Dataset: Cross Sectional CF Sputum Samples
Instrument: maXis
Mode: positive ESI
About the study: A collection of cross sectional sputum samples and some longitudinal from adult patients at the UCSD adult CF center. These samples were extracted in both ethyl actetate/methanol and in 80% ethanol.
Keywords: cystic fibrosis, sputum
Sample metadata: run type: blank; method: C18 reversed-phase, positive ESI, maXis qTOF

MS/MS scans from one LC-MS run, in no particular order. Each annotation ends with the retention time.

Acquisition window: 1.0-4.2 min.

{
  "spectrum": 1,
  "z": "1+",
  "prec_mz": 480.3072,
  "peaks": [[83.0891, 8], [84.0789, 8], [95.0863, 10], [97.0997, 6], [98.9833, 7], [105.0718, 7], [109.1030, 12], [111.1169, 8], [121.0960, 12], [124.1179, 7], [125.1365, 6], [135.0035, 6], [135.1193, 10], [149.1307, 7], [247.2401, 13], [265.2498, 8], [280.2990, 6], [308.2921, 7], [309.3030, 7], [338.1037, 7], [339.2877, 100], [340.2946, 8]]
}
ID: LPE 18:1, C23H46NO7P, [M+H]+; lysophosphatidylethanolamine by its class-specific fragments. Observed at 1.7 min.
Annotated peaks: m/z 339.2877 C21H39O3+ (loss of C2H8NO4P); m/z 280.2990 C19H38N+; m/z 111.1169 C8H15+; m/z 98.9833 H4O4P+; m/z 95.0863 C7H11+

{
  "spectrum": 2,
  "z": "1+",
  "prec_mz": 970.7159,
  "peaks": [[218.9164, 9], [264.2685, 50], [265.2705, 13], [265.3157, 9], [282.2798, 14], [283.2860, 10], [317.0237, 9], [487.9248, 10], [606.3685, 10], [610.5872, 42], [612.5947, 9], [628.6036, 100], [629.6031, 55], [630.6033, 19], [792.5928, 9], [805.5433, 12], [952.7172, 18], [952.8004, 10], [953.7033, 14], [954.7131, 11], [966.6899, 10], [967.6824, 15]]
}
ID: Lipid Hex2Cer 42:3;O2 (C54H99NO13, [M+H]+); chains and positions are not fixed. Observed at 2.8 min.
Annotated peaks: m/z 792.5928 C46H82NO9+ (loss of C8H18O4); m/z 630.6033 C38H80NO5+; m/z 628.6036 C42H78NO2+; m/z 612.5947 C38H78NO4+; m/z 282.2798 C18H36NO+; m/z 264.2685 C18H34N+

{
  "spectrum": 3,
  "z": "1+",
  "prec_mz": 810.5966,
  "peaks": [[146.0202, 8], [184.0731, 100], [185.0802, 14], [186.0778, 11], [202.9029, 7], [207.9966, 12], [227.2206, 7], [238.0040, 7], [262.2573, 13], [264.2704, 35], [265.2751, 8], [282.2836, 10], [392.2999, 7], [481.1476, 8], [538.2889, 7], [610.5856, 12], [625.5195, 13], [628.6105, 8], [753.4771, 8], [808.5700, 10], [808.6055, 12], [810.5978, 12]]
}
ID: PC 38:4, C46H84NO8P, [M+H]+; phosphatidylcholine by its class-specific fragments. Observed at 3.0 min.
Annotated peaks: m/z 810.5978 precursor; m/z 185.0802 C9H13O4+; m/z 146.0202 CH9NO5P+

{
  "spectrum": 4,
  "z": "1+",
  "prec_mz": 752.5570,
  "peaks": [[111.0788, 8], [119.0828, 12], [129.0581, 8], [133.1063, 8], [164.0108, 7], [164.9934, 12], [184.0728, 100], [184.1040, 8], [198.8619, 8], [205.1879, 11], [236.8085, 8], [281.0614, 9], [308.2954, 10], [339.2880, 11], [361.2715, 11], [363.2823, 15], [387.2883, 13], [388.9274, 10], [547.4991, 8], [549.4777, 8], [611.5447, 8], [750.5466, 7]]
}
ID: Composition C43H79NO7P+; not identified further. Likely class: Glycerophospholipids. Observed at 1.9 min.
Annotated peaks: m/z 387.2883 C25H39O3+; m/z 361.2715 C23H37O3+; m/z 339.2880 C21H39O3+; m/z 308.2954 C20H38NO+; m/z 164.0108 C4H7NO4P+

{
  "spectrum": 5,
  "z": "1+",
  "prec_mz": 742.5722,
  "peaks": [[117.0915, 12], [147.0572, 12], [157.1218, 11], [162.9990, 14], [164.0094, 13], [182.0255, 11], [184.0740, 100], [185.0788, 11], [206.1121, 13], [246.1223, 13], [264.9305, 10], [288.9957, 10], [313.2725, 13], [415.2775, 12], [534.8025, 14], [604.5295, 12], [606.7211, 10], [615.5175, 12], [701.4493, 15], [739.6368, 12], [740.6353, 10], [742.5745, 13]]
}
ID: [M+H]+ of PC O-34:3, C42H80NO7P (rule-based lipid annotation). Observed at 3.3 min.
Annotated peaks: m/z 604.5295 C38H70NO4+ (loss of C4H11O3P); m/z 313.2725 C19H37O3+; m/z 157.1218 C9H17O2+; m/z 117.0915 C6H13O2+
